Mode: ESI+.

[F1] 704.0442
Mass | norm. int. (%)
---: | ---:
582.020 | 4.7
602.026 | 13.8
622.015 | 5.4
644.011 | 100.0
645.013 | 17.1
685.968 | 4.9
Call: Best formula C19H21ClF3N3O20 as [M+H]+; not identified further. Eluted at 92 s.
Assigned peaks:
  602.026 = C19H15F3NO18+
  622.015 = C18H16ClF3N3O16+ (CH6O4 lost)
  644.011 = C18H18ClF3NO19+ (CH4N2O lost)

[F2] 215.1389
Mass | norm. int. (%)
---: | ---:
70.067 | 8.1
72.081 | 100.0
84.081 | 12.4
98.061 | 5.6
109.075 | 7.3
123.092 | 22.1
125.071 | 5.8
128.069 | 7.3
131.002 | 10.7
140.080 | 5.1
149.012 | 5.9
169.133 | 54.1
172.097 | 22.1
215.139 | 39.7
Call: Tentative composition C10H19N2O3+. Class: Carboxylic acids and derivatives. Eluted at 15 s.
Assigned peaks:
  72.081 = C4H10N+
  84.081 = C5H10N+
  98.061 = C5H8NO+
  123.092 = C7H11N2+ (C3H8O3 lost)
  125.071 = C6H9N2O+ (C4H10O2 lost)
  169.133 = C9H17N2O+ (CH2O2 lost)
  172.097 = C8H14NO3+ (C2H5N lost)
  215.139 = C10H19N2O3+ precursor

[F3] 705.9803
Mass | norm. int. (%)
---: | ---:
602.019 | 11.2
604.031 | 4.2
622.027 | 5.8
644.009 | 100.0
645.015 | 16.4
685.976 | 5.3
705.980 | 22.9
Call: Level 4: C19H22FNO20S2 | [M+K]+. Eluted at 102 s.
Assigned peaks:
  602.019 = C17H20FKO20+•
  622.027 = C19H21KNO20+ (HFS2 lost)
  644.009 = C19H22FKO19S+•
  685.976 = C19H21KNO20S2+ (HF lost)
  705.980 = C19H22FKNO20S2+ precursor

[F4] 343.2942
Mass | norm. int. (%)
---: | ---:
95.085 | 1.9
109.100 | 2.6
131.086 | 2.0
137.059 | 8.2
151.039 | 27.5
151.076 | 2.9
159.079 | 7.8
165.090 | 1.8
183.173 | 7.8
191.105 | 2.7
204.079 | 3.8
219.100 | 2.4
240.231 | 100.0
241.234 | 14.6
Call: The ion is C19H39N2O3+. Eluted at 212 s.
Assigned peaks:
  137.059 = C8H9O2+
  240.231 = C15H30NO+

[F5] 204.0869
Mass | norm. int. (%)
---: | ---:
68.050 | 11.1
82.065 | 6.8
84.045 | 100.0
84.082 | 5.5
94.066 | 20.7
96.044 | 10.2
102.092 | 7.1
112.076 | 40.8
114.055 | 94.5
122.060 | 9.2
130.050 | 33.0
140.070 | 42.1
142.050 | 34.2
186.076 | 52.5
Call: The ion is C8H14NO5+. Class: Carboxylic acids and derivatives. Eluted at 19 s.
Assigned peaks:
  68.050 = C4H6N+
  82.065 = C5H8N+
  84.045 = C4H6NO+
  84.082 = C5H10N+
  94.066 = C6H8N+
  96.044 = C5H6NO+
  102.092 = C5H12NO+
  112.076 = C6H10NO+ (C2H4O4 lost)
  114.055 = C5H8NO2+ (C3H6O3 lost)
  122.060 = C7H8NO+ (CH6O4 lost)
  130.050 = C5H8NO3+ (C3H6O2 lost)
  140.070 = C7H10NO2+ (CH2O2 + H2O lost)
  142.050 = C6H8NO3+ (C2H6O2 lost)
  186.076 = C8H12NO4+ (H2O lost)

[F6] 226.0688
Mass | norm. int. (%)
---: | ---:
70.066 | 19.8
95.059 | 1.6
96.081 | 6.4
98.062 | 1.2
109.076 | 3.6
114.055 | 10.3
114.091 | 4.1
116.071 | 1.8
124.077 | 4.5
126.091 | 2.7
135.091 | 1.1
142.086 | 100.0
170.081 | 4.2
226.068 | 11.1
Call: C8H13NNaO5+; most likely C8H13NO5 as [M+Na]+. No structure assigned. This ion alone may not settle the call. Eluted at 19 s.
Assigned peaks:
  70.066 = C4H8N+
  96.081 = C6H10N+
  114.055 = C5H8NO2+
  114.091 = C6H12NO+
  124.077 = C7H10NO+
  142.086 = C7H12NO2+ (CHNaO3 lost)
  226.068 = C8H13NNaO5+ precursor

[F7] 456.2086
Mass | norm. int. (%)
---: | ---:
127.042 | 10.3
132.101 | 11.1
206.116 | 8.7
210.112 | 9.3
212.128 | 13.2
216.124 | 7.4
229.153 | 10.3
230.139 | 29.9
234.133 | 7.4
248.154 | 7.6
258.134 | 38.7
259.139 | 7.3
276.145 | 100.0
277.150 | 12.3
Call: C18H34NO12+; most likely C18H33NO12 as [M+H]+. No structure assigned. Eluted at 24 s.
Assigned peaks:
  127.042 = C9H5N+•
  132.101 = C6H14NO2+
  210.112 = C11H16NO3+
  212.128 = C11H18NO3+
  216.124 = C10H18NO4+
  230.139 = C11H20NO4+
  234.133 = C10H20NO5+
  258.134 = C12H20NO5+
  276.145 = C12H22NO6+
Ranked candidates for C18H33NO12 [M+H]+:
  CC(C)CC(NCC1(O)OCC(O)C(OC2OC(CO)C(O)C(O)C2O)C1O)C(=O)O, p=23%
  CC(C)CC(NCC1(O)OC(CO)C(OC2OC(CO)C(O)C(O)C2O)C1O)C(=O)O, p=13%
  none of these, p=64%

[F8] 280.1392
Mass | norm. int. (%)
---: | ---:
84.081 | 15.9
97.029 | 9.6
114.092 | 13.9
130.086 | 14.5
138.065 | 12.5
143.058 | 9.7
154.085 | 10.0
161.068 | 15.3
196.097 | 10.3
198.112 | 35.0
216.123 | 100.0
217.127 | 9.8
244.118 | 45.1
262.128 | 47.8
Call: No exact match. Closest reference: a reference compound, CC(C)(C)C(N)C(=O)OCC(=O)C(O)C(O)C(O)CO ([M+H]+ 294.1547), shifted by -14.0157 (-CH2). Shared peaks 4, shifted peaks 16. Likely C11H21NO7, observed as [M+H]+. The link is tentative. Eluted at 14 s.
Assigned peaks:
  84.081 = C5H10N+
  97.029 = C5H5O2+
  114.092 = C6H12NO+
  130.086 = C6H12NO2+
  154.085 = C8H12NO2+
  196.097 = C10H14NO3+ (CH8O4 lost)
  198.112 = C10H16NO3+ (CH6O4 lost)
  216.123 = C10H18NO4+ (CH2O2 + H2O lost)
  244.118 = C11H18NO5+ (2 H2O lost)
  262.128 = C11H20NO6+ (H2O lost)
